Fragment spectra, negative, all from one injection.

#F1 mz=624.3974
{624.401 ... 58 <C31H54N5O8- precursor>; 580.372 ... 100 <C29H50N5O7- (loss of C2H4O)>; 455.324 ... 11 <C23H43N4O5- (loss of C8H11NO3)>; 424.221 ... 4 <C19H30N5O6->; 368.194 ... 14 <C16H26N5O5->; 313.189 ... 5 <C14H25N4O4->; 299.173 ... 74 <C13H23N4O4->; 281.162 ... 26 <C13H21N4O3->; 225.136 ... 5 <C10H17N4O2->; 186.125 ... 5 <C8H16N3O2->; 168.114 ... 10 <C8H14N3O->; 151.088 ... 13 <C8H11N2O->; 129.067 ... 8 <C5H9N2O2->; 88.040 ... 5 <C3H6NO2->}
-> Likely formula C31H55N5O8 ([M-H]-, ion C31H54N5O8-). (p = 0.98).

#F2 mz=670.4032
{624.399 ... 100 <C31H54N5O8- (loss of CH2O2)>; 594.390 ... 20; 580.371 ... 64 <C29H50N5O7- (loss of C3H6O3)>; 299.173 ... 39 <C13H23N4O4->; 281.162 ... 25 <C13H21N4O3->}
-> Composition C32H56N5O10-; not identified further. (p = 0.99).

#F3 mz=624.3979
{624.399 ... 66 <C31H54N5O8- precursor>; 580.372 ... 100 <C29H50N5O7- (loss of C2H4O)>; 455.324 ... 12 <C23H43N4O5- (loss of C8H11NO3)>; 424.221 ... 5 <C19H30N5O6->; 368.194 ... 13 <C16H26N5O5->; 313.187 ... 5; 299.172 ... 80 <C13H23N4O4->; 281.162 ... 30 <C13H21N4O3->; 243.146 ... 4 <C10H19N4O3->; 225.136 ... 6 <C10H17N4O2->; 186.125 ... 6 <C8H16N3O2->; 168.114 ... 10 <C8H14N3O->; 151.087 ... 14 <C8H11N2O->; 129.067 ... 10 <C5H9N2O2->; 88.040 ... 7 <C3H6NO2->}
-> Likely formula C31H55N5O8 ([M-H]-, ion C31H54N5O8-). (p = 0.98).

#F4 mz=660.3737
{660.374 ... 61 <C31H55ClN5O8- precursor>; 626.406 ... 8; 625.401 ... 35; 624.398 ... 100 <C31H54N5O8- (loss of HCl)>; 492.270 ... 15; 491.266 ... 53 <C24H42ClNO7-•>}
-> Likely formula C31H55N5O8 ([M+Cl]-, ion C31H55ClN5O8-). Another ion of the same compound would help confirm this. (p = 0.91).

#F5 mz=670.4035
{624.398 ... 100 <C31H54N5O8- (loss of CH2O2)>; 594.388 ... 34 <C30H52N5O7- (loss of C2H4O3)>; 580.371 ... 68 <C29H50N5O7- (loss of C3H6O3)>; 299.173 ... 40 <C13H23N4O4->; 281.162 ... 19 <C13H21N4O3->}
-> Composition C32H56N5O10-; not identified further. (p = 0.99).

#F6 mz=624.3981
{624.405 ... 6 <C31H54N5O8- precursor>; 580.372 ... 52 <C29H50N5O7- (loss of C2H4O)>; 455.324 ... 12 <C23H43N4O5- (loss of C8H11NO3)>; 368.194 ... 14 <C16H26N5O5->; 313.188 ... 6 <C14H25N4O4->; 299.173 ... 100 <C13H23N4O4->; 281.162 ... 11 <C13H21N4O3->; 225.136 ... 16 <C10H17N4O2->; 186.125 ... 11 <C8H16N3O2->; 169.098 ... 4 <C8H13N2O2->; 168.115 ... 58 <C8H14N3O->; 151.088 ... 24 <C8H11N2O->; 129.103 ... 6 <C6H13N2O->; 129.067 ... 16 <C5H9N2O2->; 115.088 ... 5 <C5H11N2O->; 112.041 ... 6 <C5H6NO2->; 88.040 ... 19 <C3H6NO2->; 73.041 ... 10 <C2H5N2O->; 72.045 ... 5 <C3H6NO->}
-> Likely formula C31H55N5O8 ([M-H]-, ion C31H54N5O8-). (p = 0.97).

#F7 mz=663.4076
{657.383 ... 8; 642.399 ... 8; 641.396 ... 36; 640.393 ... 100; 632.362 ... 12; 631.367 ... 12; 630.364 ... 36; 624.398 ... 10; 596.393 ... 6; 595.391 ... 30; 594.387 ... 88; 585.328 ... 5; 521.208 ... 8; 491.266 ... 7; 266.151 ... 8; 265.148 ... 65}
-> Not annotated.

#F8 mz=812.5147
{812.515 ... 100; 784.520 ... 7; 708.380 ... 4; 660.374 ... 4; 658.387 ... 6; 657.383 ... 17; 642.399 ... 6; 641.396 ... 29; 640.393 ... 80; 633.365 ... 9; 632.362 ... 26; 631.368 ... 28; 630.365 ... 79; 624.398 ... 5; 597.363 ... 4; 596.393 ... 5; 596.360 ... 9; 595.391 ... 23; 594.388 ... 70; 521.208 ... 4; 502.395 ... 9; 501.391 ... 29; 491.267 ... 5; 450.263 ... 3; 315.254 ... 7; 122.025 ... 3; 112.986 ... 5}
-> No confident match or formula.

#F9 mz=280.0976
{280.098 ... 100 <C17H14NO3- precursor>; 208.113 ... 35 <C15H14N- (loss of C2O3)>; 140.050 ... 12 <C10H6N- (loss of C7H8O3)>; 116.050 ... 3 <C8H6N- (loss of C9H8O3)>}
-> Likely formula C17H15NO3 ([M-H]-, ion C17H14NO3-). (p = 0.99).
Candidates for C17H15NO3 [M-H]-, with the chance of each: CC(C)=C1C(=O)OC(=O)C1=Cc1cn(C)c2ccccc12: 0.09; CC(C)=C1C(=O)OC(=O)C1=C(C)c1c[nH]c2ccccc12 (in silico): 0.07; 3-(1,2-dimethylindol-3-yl)-4-prop-1-enylfuran-2,5-dione, CC=CC1=C(c2c(C)n(C)c3ccccc23)C(=O)OC1=O: 0.03; none of these: 0.81

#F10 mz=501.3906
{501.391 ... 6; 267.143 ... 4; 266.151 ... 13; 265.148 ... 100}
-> No confident match or formula.

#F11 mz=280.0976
{280.098 ... 67 <C17H14NO3- precursor>; 208.113 ... 35 <C15H14N- (loss of C2O3)>; 140.051 ... 100 <C10H6N- (loss of C7H8O3)>}
-> Likely formula C17H15NO3 ([M-H]-, ion C17H14NO3-). (p = 0.96).
Candidates for C17H15NO3 [M-H]-, with the chance of each: CC(C)=C1C(=O)OC(=O)C1=Cc1cn(C)c2ccccc12: 0.08; 3-(1,2-dimethylindol-3-yl)-4-prop-1-enylfuran-2,5-dione, CC=CC1=C(c2c(C)n(C)c3ccccc23)C(=O)OC1=O: 0.05; none of these: 0.87

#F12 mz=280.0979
{280.098 ... 68 <C17H14NO3- precursor>; 208.113 ... 38 <C15H14N- (loss of C2O3)>; 192.082 ... 4 <C14H10N- (loss of C3H4O3)>; 140.051 ... 100 <C10H6N- (loss of C7H8O3)>}
-> Composition C17H14NO3-; not identified further. (p = 0.98).

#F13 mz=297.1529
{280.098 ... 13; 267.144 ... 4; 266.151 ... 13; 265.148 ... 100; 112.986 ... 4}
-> Not annotated.

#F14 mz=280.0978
{280.098 ... 100 <C17H14NO3- precursor>; 236.108 ... 2 <C16H14NO- (loss of CO2)>; 208.113 ... 33 <C15H14N- (loss of C2O3)>; 140.051 ... 11 <C10H6N- (loss of C7H8O3)>; 116.051 ... 3 <C8H6N- (loss of C9H8O3)>}
-> Likely formula C17H15NO3 ([M-H]-, ion C17H14NO3-). (p = 0.99).
Candidates for C17H15NO3 [M-H]-, with the chance of each: CC(C)=C1C(=O)OC(=O)C1=Cc1cn(C)c2ccccc12: 0.09; CC(C)=C1C(=O)OC(=O)C1=C(C)c1c[nH]c2ccccc12 (in silico): 0.07; 3-(1,2-dimethylindol-3-yl)-4-prop-1-enylfuran-2,5-dione, CC=CC1=C(c2c(C)n(C)c3ccccc23)C(=O)OC1=O: 0.03; none of these: 0.81

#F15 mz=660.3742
{660.375 ... 94 <C31H55ClN5O8- precursor>; 624.398 ... 64 <C31H54N5O8- (loss of HCl)>; 580.372 ... 100; 455.323 ... 6 <C23H43N4O5->; 368.194 ... 10 <C16H26N5O5->; 324.229 ... 9 <C17H30N3O3->; 306.218 ... 6 <C17H28N3O2->; 299.173 ... 8 <C13H23N4O4->; 285.158 ... 18 <C12H21N4O4->; 281.162 ... 5 <C13H21N4O3->; 267.146 ... 14 <C12H19N4O3->; 151.088 ... 8 <C8H11N2O->; 130.062 ... 11 <C4H8N3O2->; 88.040 ... 11 <C3H6NO2->}
-> Likely formula C31H55N5O8 ([M+Cl]-, ion C31H55ClN5O8-). Likely class: Peptidomimetics. (p = 0.98).

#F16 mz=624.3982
{624.399 ... 66 <C31H54N5O8- precursor>; 580.372 ... 100 <C29H50N5O7- (loss of C2H4O)>; 368.194 ... 7 <C16H26N5O5->; 324.230 ... 5; 285.158 ... 18 <C12H21N4O4->; 267.147 ... 8 <C12H19N4O3->; 151.088 ... 5 <C8H11N2O->; 130.062 ... 8 <C4H8N3O2->; 88.040 ... 12 <C3H6NO2->}
-> Likely formula C31H55N5O8 ([M-H]-, ion C31H54N5O8-). Likely class: Peptidomimetics. (p = 0.99).

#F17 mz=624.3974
{624.398 ... 76 <C31H54N5O8- precursor>; 580.372 ... 100 <C29H50N5O7- (loss of C2H4O)>; 368.193 ... 7; 324.229 ... 4 <C17H30N3O3->; 285.157 ... 16 <C12H21N4O4->; 267.146 ... 8 <C12H19N4O3->; 130.062 ... 7 <C4H8N3O2->; 88.040 ... 10 <C3H6NO2->}
-> Composition C31H54N5O8-; not identified further. Likely class: Peptidomimetics. (p = 0.99) May be an in-source fragment of F15.

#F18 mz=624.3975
{624.399 ... 74 <C31H54N5O8- precursor>; 580.372 ... 100 <C29H50N5O7- (loss of C2H4O)>; 368.195 ... 6 <C16H26N5O5->; 324.229 ... 4 <C17H30N3O3->; 285.157 ... 15 <C12H21N4O4->; 267.146 ... 7 <C12H19N4O3->; 130.062 ... 7 <C4H8N3O2->; 88.040 ... 9 <C3H6NO2->}
-> Likely formula C31H55N5O8 ([M-H]-, ion C31H54N5O8-). Likely class: Peptidomimetics. (p = 0.98).
